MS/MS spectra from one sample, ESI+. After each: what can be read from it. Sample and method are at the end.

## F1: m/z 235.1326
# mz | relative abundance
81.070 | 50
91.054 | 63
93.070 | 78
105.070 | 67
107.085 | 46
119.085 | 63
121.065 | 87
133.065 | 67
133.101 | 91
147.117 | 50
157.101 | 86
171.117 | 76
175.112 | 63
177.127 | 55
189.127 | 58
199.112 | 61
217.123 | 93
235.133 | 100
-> The ion is C14H19O3+. Elutes at 3.0 min.
Annotated peaks: 235.133 = C14H19O3+ precursor; 217.123 = C14H17O2+ (loss of H2O); 199.112 = C14H15O+ (loss of 2 H2O); 189.127 = C13H17O+ (loss of CH2O2); 177.127 = C12H17O+ (loss of C2H2O2); 175.112 = C12H15O+ (loss of C2H4O2); 171.117 = C13H15+ (loss of CH2O2 + H2O); 157.101 = C12H13+ (loss of C2H6O3); 147.117 = C11H15+ (loss of C3H4O3); 133.101 = C10H13+; 133.065 = C9H9O+; 121.065 = C8H9O+; 119.085 = C9H11+; 107.085 = C8H11+; 105.070 = C8H9+; 93.070 = C7H9+; 91.054 = C7H7+; 81.070 = C6H9+

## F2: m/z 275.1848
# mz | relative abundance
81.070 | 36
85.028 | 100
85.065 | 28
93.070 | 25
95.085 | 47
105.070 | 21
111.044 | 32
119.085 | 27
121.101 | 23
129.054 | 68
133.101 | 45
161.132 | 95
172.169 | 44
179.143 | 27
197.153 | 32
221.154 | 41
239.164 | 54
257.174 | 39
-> Likely formula C14H26O5 ([M+H]+, ion C14H27O5+). Elutes at 3.1 min.
Annotated peaks: 257.174 = C14H25O4+ (loss of H2O); 239.164 = C14H23O3+ (loss of 2 H2O); 221.154 = C14H21O2+ (loss of 3 H2O); 197.153 = C12H21O2+ (loss of C2H6O3); 179.143 = C12H19O+ (loss of C2H8O4); 161.132 = C12H17+; 133.101 = C10H13+; 129.054 = C6H9O3+; 121.101 = C9H13+; 119.085 = C9H11+; 111.044 = C6H7O2+; 105.070 = C8H9+; 95.085 = C7H11+; 93.070 = C7H9+; 85.065 = C5H9O+; 85.028 = C4H5O2+; 81.070 = C6H9+

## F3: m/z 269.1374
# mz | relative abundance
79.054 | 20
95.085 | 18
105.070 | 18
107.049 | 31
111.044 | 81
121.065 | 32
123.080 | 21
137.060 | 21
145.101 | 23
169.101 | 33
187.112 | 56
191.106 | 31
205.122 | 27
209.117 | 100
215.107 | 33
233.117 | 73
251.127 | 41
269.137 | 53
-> The ion is C14H21O5+. Elutes at 3.1 min.
Possible structures for C14H20O5 [M+H]+ (probability): 5-[5-(4-carboxybutyl)furan-2-yl]pentanoic acid, O=C(O)CCCCc1ccc(CCCCC(=O)O)o1: 0.05; 5-[2-[5-(5-oxooxolan-2-yl)oxolan-2-yl]ethyl]oxolan-2-one, O=C1CCC(CCC2CCC(C3CCC(=O)O3)O2)O1: 0.05; O=C(O)CCCC=CCC1C2CCC(O2)C1C(=O)O: 0.04; something else: 0.86
Annotated peaks: 269.137 = C14H21O5+ precursor; 251.127 = C14H19O4+ (loss of H2O); 233.117 = C14H17O3+ (loss of 2 H2O); 215.107 = C14H15O2+ (loss of 3 H2O); 209.117 = C12H17O3+ (loss of C2H4O2); 205.122 = C13H17O2+ (loss of CH2O2 + H2O); 191.106 = C12H15O2+ (loss of C2H6O3); 187.112 = C13H15O+ (loss of CH6O4); 169.101 = C13H13+; 145.101 = C11H13+; 137.060 = C8H9O2+; 123.080 = C8H11O+; 121.065 = C8H9O+; 111.044 = C6H7O2+; 107.049 = C7H7O+; 105.070 = C8H9+; 95.085 = C7H11+; 79.054 = C6H7+

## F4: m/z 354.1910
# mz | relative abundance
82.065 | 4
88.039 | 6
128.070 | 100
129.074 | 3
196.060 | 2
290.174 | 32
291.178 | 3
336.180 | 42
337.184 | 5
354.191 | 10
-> Likely formula C18H27NO6 ([M+H]+, ion C18H28NO6+). Elutes at 3.1 min.
Annotated peaks: 354.191 = C18H28NO6+ precursor; 336.180 = C18H26NO5+ (loss of H2O); 290.174 = C17H24NO3+ (loss of CH2O2 + H2O); 128.070 = C6H10NO2+; 88.039 = C3H6NO2+; 82.065 = C5H8N+

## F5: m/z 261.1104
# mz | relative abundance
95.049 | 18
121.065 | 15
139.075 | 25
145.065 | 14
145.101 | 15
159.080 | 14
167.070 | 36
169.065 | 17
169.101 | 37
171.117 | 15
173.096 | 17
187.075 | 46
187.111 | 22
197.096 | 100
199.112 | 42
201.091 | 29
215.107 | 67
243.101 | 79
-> Level 3: related to the [M+H]+ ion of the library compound, CC1C(=O)OC2C3=C(CO)C(=O)C=CC3(C)CCC12, with -H2 (-2.0157 Da). Formula C15H16O4, [M+H]+. The link is tentative. Elutes at 3.1 min.
Annotated peaks: 243.101 = C15H15O3+ (loss of H2O); 215.107 = C14H15O2+ (loss of CH2O2); 201.091 = C13H13O2+ (loss of C2H4O2); 199.112 = C14H15O+ (loss of CH2O3); 197.096 = C14H13O+ (loss of CH2O2 + H2O); 187.111 = C13H15O+ (loss of C2H2O3); 187.075 = C12H11O2+ (loss of C3H6O2); 173.096 = C12H13O+ (loss of C3H4O3); 171.117 = C13H15+ (loss of C2H2O4); 169.101 = C13H13+ (loss of C2H4O4); 169.065 = C12H9O+ (loss of C3H8O3); 159.080 = C11H11O+; 145.101 = C11H13+; 145.065 = C10H9O+; 121.065 = C8H9O+; 95.049 = C6H7O+

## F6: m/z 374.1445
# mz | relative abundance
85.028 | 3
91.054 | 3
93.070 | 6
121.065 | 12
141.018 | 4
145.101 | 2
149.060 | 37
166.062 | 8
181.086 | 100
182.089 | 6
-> Likely formula C16H20O9 ([M+NH4]+, ion C16H24NO9+). Class: Organooxygen compounds. Elutes at 3.1 min.
Annotated peaks: 181.086 = C10H13O3+; 149.060 = C9H9O2+; 121.065 = C8H9O+; 93.070 = C7H9+

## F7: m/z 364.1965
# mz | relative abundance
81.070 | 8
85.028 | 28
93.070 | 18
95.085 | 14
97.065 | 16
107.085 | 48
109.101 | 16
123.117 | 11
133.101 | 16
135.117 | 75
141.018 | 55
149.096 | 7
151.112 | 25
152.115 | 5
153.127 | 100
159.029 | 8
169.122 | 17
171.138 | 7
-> Likely formula C16H26O8 ([M+NH4]+, ion C16H30NO8+). Elutes at 3.1 min.
Annotated peaks: 171.138 = C10H19O2+; 169.122 = C10H17O2+; 159.029 = C6H7O5+; 153.127 = C10H17O+; 151.112 = C10H15O+; 149.096 = C10H13O+; 141.018 = C6H5O4+; 135.117 = C10H15+; 133.101 = C10H13+; 123.117 = C9H15+; 109.101 = C8H13+; 107.085 = C8H11+; 97.065 = C6H9O+; 95.085 = C7H11+; 93.070 = C7H9+; 85.028 = C4H5O2+; 81.070 = C6H9+

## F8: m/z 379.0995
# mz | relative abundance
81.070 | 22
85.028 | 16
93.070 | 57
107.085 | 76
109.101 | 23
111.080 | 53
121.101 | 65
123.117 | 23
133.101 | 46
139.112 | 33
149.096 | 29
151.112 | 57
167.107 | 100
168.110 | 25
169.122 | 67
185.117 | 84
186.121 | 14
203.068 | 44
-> Likely formula C16H20O9 ([M+Na]+, ion C16H20NaO9+). Class: Organooxygen compounds. This ion alone may not settle the call. Elutes at 3.1 min.
Annotated peaks: 203.068 = C10H12NaO3+; 185.117 = C10H17O3+; 169.122 = C10H17O2+; 167.107 = C10H15O2+; 151.112 = C10H15O+; 149.096 = C10H13O+; 139.112 = C9H15O+; 133.101 = C10H13+; 123.117 = C9H15+; 121.101 = C9H13+; 111.080 = C7H11O+; 109.101 = C8H13+; 107.085 = C8H11+; 93.070 = C7H9+; 85.028 = C4H5O2+; 81.070 = C6H9+

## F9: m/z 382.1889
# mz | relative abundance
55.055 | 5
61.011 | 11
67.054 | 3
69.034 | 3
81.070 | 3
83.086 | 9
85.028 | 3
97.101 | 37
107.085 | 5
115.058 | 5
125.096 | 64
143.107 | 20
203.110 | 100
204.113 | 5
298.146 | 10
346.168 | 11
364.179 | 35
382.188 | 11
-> Best ion formula, uncertain: C16H32NO7S+. Elutes at 3.2 min.
Annotated peaks: 382.188 = C16H32NO7S+ precursor; 364.179 = C16H30NO6S+ (loss of H2O); 346.168 = C16H28NO5S+ (loss of 2 H2O); 298.146 = C15H24NO3S+ (loss of CH8O4); 203.110 = C10H19O2S+; 143.107 = C8H15O2+; 125.096 = C8H13O+; 115.058 = C6H11S+; 107.085 = C8H11+; 97.101 = C7H13+; 83.086 = C6H11+; 61.011 = C2H5S+; 55.055 = C4H7+

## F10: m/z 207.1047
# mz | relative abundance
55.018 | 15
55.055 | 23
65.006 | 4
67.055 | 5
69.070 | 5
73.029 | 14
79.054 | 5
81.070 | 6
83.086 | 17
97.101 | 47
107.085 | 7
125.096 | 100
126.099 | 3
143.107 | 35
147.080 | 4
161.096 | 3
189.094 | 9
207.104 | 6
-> Likely formula C9H18O3S ([M+H]+, ion C9H19O3S+). Elutes at 3.2 min.
Possible structures for C9H18O3S [M+H]+ (probability): C[S+]([O-])CCCCCCCC(=O)O (in silico): 0.12; something else: 0.88
Annotated peaks: 207.104 = C9H19O3S+ precursor; 189.094 = C9H17O2S+ (loss of H2O); 143.107 = C8H15O2+ (loss of CH4OS); 125.096 = C8H13O+ (loss of CH6O2S); 107.085 = C8H11+; 97.101 = C7H13+; 83.086 = C6H11+; 81.070 = C6H9+; 79.054 = C6H7+; 73.029 = C3H5O2+; 69.070 = C5H9+; 67.055 = C5H7+; 65.006 = CH5OS+; 55.055 = C4H7+; 55.018 = C3H3O+

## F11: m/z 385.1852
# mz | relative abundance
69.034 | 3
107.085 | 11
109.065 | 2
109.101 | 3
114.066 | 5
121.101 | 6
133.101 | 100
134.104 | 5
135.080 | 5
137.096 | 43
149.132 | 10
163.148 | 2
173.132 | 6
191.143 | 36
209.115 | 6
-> Likely formula C19H28O8 ([M+H]+, ion C19H29O8+). Class: Fatty Acyls. Elutes at 3.1 min.
Possible structures for C19H28O8 [M+H]+ (probability): CC1=CC(=O)CC(C)(C)C1C=CC(C)OC1OC(C(=O)O)C(O)C(O)C1O (in silico): 0.13; something else: 0.87
Annotated peaks: 191.143 = C13H19O+; 173.132 = C13H17+; 149.132 = C11H17+; 137.096 = C9H13O+; 135.080 = C9H11O+; 133.101 = C10H13+; 121.101 = C9H13+; 107.085 = C8H11+

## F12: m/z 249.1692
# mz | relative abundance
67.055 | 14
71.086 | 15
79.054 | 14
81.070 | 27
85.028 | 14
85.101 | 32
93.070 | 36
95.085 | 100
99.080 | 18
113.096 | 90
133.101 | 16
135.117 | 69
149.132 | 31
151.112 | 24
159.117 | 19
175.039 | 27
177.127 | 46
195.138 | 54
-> Likely formula C12H24O5 ([M+H]+, ion C12H25O5+). Elutes at 3.1 min.
Annotated peaks: 195.138 = C12H19O2+ (loss of 3 H2O); 177.127 = C12H17O+ (loss of H8O4); 159.117 = C12H15+ (loss of H10O5); 151.112 = C10H15O+ (loss of C2H10O4); 149.132 = C11H17+; 135.117 = C10H15+; 133.101 = C10H13+; 113.096 = C7H13O+; 99.080 = C6H11O+; 95.085 = C7H11+; 93.070 = C7H9+; 85.101 = C6H13+; 85.028 = C4H5O2+; 81.070 = C6H9+; 79.054 = C6H7+; 71.086 = C5H11+; 67.055 = C5H7+

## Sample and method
Organism or sample type: Homo sapiens
Mass spectrometer: Q Exactive
Study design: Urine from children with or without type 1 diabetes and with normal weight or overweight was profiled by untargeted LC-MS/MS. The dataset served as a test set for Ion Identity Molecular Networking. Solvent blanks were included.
Material: urine
Clinical group: type 1 diabetes, overweight
Method: C18 RP-UHPLC, positive mode, Q Exactive
Data set: IIN - Seed Urine Data
